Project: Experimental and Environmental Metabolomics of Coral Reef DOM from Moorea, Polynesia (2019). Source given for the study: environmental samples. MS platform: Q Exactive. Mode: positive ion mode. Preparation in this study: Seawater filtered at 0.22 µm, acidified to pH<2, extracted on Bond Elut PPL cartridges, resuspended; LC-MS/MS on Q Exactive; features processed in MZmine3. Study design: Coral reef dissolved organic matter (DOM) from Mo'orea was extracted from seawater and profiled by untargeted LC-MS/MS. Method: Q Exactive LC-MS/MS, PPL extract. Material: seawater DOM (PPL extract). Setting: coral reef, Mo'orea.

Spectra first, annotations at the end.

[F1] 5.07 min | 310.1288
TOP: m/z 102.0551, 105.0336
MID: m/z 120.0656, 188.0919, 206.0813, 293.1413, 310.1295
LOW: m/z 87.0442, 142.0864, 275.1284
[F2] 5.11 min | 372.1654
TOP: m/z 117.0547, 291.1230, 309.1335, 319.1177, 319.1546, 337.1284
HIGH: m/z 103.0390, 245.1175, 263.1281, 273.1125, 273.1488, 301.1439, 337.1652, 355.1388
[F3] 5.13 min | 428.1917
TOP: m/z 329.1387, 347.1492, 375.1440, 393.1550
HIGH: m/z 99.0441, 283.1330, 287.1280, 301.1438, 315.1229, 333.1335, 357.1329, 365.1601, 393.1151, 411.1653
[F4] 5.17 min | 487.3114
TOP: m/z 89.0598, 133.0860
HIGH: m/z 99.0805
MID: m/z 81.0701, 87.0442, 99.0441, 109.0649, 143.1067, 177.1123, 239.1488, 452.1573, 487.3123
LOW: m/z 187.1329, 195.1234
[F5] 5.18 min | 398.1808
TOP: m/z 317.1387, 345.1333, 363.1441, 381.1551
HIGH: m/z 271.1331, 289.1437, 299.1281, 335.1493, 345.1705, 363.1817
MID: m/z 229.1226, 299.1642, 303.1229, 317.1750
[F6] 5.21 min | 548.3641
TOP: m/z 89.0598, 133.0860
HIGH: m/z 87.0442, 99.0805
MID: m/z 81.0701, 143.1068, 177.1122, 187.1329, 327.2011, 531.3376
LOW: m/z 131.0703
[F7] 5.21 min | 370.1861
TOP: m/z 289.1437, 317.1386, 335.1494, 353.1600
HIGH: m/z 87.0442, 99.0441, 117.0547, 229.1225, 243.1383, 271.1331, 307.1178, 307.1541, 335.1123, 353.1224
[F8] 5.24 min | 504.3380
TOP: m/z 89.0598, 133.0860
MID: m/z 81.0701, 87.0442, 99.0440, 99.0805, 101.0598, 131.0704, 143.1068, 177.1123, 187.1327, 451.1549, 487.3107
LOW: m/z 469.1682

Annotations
F1 (310.1288): Ion C15H20NO6+, likely [M+H]+ of C15H19NO6; structure open.
Peak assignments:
- 87.0442 = C4H7O2+
- 102.0551 = C4H8NO2+
- 105.0336 = C7H5O+
- 120.0656 = C4H10NO3+
- 142.0864 = C7H12NO2+
- 188.0919 = C8H14NO4+
- 206.0813 = C11H12NO3+
- 310.1295 = C15H20NO6+ (precursor)
F2 (372.1654): Ion C17H26NO8+, likely [M+NH4]+ of C17H22O8; structure open. Confidence 0.94.
Peak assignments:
- 103.0390 = C4H7O3+
- 117.0547 = C5H9O3+
- 245.1175 = C15H17O3+
- 263.1281 = C15H19O4+
- 273.1125 = C16H17O4+
- 291.1230 = C16H19O5+
- 309.1335 = C16H21O6+
- 319.1177 = C17H19O6+
- 337.1284 = C17H21O7+
- 355.1388 = C17H23O8+
F3 (428.1917): Ion C20H30NO9+, likely [M+NH4]+ of C20H26O9; structure open. Confidence 0.97.
Peak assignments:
- 99.0441 = C5H7O2+
- 283.1330 = C18H19O3+
- 287.1280 = C17H19O4+
- 301.1438 = C18H21O4+
- 315.1229 = C18H19O5+
- 329.1387 = C19H21O5+
- 333.1335 = C18H21O6+
- 347.1492 = C19H23O6+
- 357.1329 = C20H21O6+
- 365.1601 = C19H25O7+
- 375.1440 = C20H23O7+
- 393.1550 = C20H25O8+
- 411.1653 = C20H27O9+
F4 (487.3114): Ion C22H47O11+, likely [M+H]+ of C22H46O11; structure open. Class: Organooxygen compounds.
Peak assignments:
- 81.0701 = C6H9+
- 87.0442 = C4H7O2+
- 89.0598 = C4H9O2+
- 99.0441 = C5H7O2+
- 99.0805 = C6H11O+
- 109.0649 = C7H9O+
- 133.0860 = C6H13O3+
- 143.1067 = C8H15O2+
- 177.1123 = C8H17O4+
- 187.1329 = C10H19O3+
- 195.1234 = C8H19O5+
- 239.1488 = C10H23O6+
- 487.3123 = C22H47O11+ (precursor)
F5 (398.1808): Ion C19H28NO8+, likely [M+NH4]+ of C19H24O8; structure open. Confidence 0.99.
Peak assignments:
- 229.1226 = C15H17O2+
- 271.1331 = C17H19O3+
- 289.1437 = C17H21O4+
- 299.1281 = C18H19O4+
- 303.1229 = C17H19O5+
- 317.1387 = C18H21O5+
- 335.1493 = C18H23O6+
- 345.1333 = C19H21O6+
- 363.1441 = C19H23O7+
- 381.1551 = C19H25O8+
F6 (548.3641): Ion C24H54NO12+, likely [M+NH4]+ of C24H50O12; structure open.
Peak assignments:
- 81.0701 = C6H9+
- 87.0442 = C4H7O2+
- 89.0598 = C4H9O2+
- 99.0805 = C6H11O+
- 131.0703 = C6H11O3+
- 133.0860 = C6H13O3+
- 143.1068 = C8H15O2+
- 177.1122 = C8H17O4+
- 187.1329 = C10H19O3+
- 327.2011 = C14H31O8+
- 531.3376 = C24H51O12+
F7 (370.1861): Ion C18H28NO7+, likely [M+NH4]+ of C18H24O7; structure open.
Peak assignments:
- 87.0442 = C4H7O2+
- 99.0441 = C5H7O2+
- 117.0547 = C5H9O3+
- 229.1225 = C15H17O2+
- 243.1383 = C16H19O2+
- 271.1331 = C17H19O3+
- 289.1437 = C17H21O4+
- 307.1178 = C16H19O6+
- 307.1541 = C17H23O5+
- 317.1386 = C18H21O5+
- 335.1494 = C18H23O6+
- 353.1600 = C18H25O7+
F8 (504.3380): Ion C22H50NO11+, likely [M+NH4]+ of C22H46O11; structure open. Class: Organooxygen compounds.
Peak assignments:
- 81.0701 = C6H9+
- 87.0442 = C4H7O2+
- 89.0598 = C4H9O2+
- 99.0440 = C5H7O2+
- 99.0805 = C6H11O+
- 101.0598 = C5H9O2+
- 131.0704 = C6H11O3+
- 133.0860 = C6H13O3+
- 143.1068 = C8H15O2+
- 177.1123 = C8H17O4+
- 187.1327 = C10H19O3+
- 487.3107 = C22H47O11+
